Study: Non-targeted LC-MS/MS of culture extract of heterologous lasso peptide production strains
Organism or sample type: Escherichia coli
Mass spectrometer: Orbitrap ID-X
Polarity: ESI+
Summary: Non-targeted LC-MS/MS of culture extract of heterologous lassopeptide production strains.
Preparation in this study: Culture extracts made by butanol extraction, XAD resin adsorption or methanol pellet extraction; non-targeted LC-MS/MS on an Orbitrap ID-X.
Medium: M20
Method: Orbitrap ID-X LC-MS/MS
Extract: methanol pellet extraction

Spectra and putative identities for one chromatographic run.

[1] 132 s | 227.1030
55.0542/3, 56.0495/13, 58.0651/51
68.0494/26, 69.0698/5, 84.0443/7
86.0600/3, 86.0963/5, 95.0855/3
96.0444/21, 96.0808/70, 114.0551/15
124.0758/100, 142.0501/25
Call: The ion is C10H15N2O4+.
Peak formulas, by exact mass: 56.0495 C3H6N+; 58.0651 C3H8N+; 68.0494 C4H6N+; 69.0698 C5H9+; 84.0443 C4H6NO+; 86.0963 C5H12N+; 96.0444 C5H6NO+; 96.0808 C6H10N+; 114.0551 C5H8NO2+; 124.0758 C7H10NO+; 142.0501 C6H8NO3+

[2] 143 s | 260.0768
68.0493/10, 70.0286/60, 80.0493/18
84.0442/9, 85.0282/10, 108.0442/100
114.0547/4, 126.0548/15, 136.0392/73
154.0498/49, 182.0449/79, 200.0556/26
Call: Level 3: related to the [M+H]+ ion of a known compound, CC(=O)OCC(NC(CCC(=O)O)C(=O)O)C(=O)O, with -H2O (-18.0106 Da). 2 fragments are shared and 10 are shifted. That gives C10H14NO7+. The formula is firmer than the structure.
Peak formulas, by exact mass: 70.0286 C3H4NO+; 80.0493 C5H6N+; 84.0442 C4H6NO+; 85.0282 C4H5O2+; 108.0442 C6H6NO+; 126.0548 C6H8NO2+; 136.0392 C7H6NO2+; 154.0498 C7H8NO3+; 182.0449 C8H8NO4+; 200.0556 C8H10NO5+

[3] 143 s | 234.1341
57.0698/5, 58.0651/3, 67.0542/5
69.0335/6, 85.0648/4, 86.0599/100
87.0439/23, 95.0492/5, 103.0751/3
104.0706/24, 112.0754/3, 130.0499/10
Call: C10H19NO5, seen as [M+H]+. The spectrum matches Hopantenic acid, CC(C)(CO)C(O)C(=O)NCCCC(=O)O (MSI level 2).
Peak formulas, by exact mass: 57.0698 C4H9+; 67.0542 C5H7+; 69.0335 C4H5O+; 85.0648 C5H9O+; 86.0599 C4H8NO+; 87.0439 C4H7O2+ (piece *CCCC(=O)O); 95.0492 C6H7O+; 103.0751 C5H11O2+ (piece *C(O)C(C)(C)CO); 104.0706 C4H10NO2+ (piece *NCCCC(=O)O); 112.0754 C6H10NO+; 130.0499 C5H8NO3+ (piece *C(=O)NCCCC(=O)O)

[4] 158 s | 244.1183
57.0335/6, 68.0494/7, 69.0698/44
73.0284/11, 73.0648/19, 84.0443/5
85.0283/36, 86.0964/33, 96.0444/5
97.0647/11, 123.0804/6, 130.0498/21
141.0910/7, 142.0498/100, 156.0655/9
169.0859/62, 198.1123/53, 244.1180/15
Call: Likely formula C11H17NO5 ([M+H]+, ion C11H18NO5+). Class: Carboxylic acids and derivatives.
Possible structures for C11H17NO5 [M+H]+ (probability): CC(C)CC(C(=O)O)N1CC(C(=O)O)CC1=O 37%; CCC(C)C(C(=O)O)N1CC(C(=O)O)CC1=O 5%; none of these 58%
Peak formulas, by exact mass: 57.0335 C3H5O+; 68.0494 C4H6N+; 69.0698 C5H9+; 73.0284 C3H5O2+; 73.0648 C4H9O+; 84.0443 C4H6NO+; 85.0283 C4H5O2+; 86.0964 C5H12N+; 96.0444 C5H6NO+; 97.0647 C6H9O+; 123.0804 C8H11O+; 130.0498 C5H8NO3+; 141.0910 C8H13O2+; 142.0498 C6H8NO3+; 156.0655 C7H10NO3+; 169.0859 C9H13O3+; 198.1123 C10H16NO3+; 244.1180 C11H18NO5+ precursor

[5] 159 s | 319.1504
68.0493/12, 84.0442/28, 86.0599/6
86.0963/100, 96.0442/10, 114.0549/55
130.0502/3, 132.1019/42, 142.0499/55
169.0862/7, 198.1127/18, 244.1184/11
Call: Likely formula C13H22N2O7 ([M+H]+, ion C13H23N2O7+). Class: Carboxylic acids and derivatives.
Peak formulas, by exact mass: 68.0493 C4H6N+; 84.0442 C4H6NO+; 86.0599 C4H8NO+; 86.0963 C5H12N+; 96.0442 C5H6NO+; 114.0549 C5H8NO2+; 132.1019 C6H14NO2+; 142.0499 C6H8NO3+; 169.0862 C9H13O3+; 198.1127 C10H16NO3+; 244.1184 C11H18NO5+

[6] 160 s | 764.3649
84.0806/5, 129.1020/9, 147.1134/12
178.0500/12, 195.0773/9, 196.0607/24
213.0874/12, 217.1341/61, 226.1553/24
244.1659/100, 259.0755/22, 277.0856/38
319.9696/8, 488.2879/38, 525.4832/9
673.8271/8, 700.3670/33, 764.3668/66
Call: Likely formula C35H53N7O10S ([M+H]+, ion C35H54N7O10S+). Class: Polypeptides.
Possible structures for C35H53N7O10S [M+H]+ (probability): CS(=O)CCC(NC(=O)C(N)CCC(=O)O)C(=O)N1CCCC1C(=O)NC(Cc1ccccc1)C(=O)N1CCCC1C(=O)NC(CCCCN)C(=O)O (in silico) 23%; none of these 77%
Peak formulas, by exact mass: 84.0806 C5H10N+; 129.1020 C6H13N2O+; 147.1134 C6H15N2O2+; 217.1341 C13H17N2O+; 226.1553 C11H20N3O2+; 244.1659 C11H22N3O3+; 319.9696 C9H6NO10S+; 764.3668 C35H54N7O10S+ precursor

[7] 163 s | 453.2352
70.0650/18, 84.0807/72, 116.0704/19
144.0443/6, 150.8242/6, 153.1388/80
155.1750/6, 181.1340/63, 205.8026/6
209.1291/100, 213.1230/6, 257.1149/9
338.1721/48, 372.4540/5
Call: Likely formula C21H32N4O7 ([M+H]+, ion C21H33N4O7+).
Peak formulas, by exact mass: 70.0650 C4H8N+; 84.0807 C5H10N+; 116.0704 C5H10NO2+; 144.0443 C9H6NO+; 153.1388 C9H17N2+; 181.1340 C10H17N2O+; 209.1291 C11H17N2O2+; 213.1230 C10H17N2O3+

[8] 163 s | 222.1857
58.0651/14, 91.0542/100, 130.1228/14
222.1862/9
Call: Likely formula C14H24NO ([M]+, ion C14H24NO+). Class: Benzene and substituted derivatives.
Possible structures for C14H24NO [M]+ (probability): C[N+](C)(CCCCCO)Cc1ccccc1 (in silico) 15%; none of these 85%
Peak formulas, by exact mass: 58.0651 C3H8N+; 91.0542 C7H7+; 130.1228 C7H16NO+; 222.1862 C14H24NO+ precursor
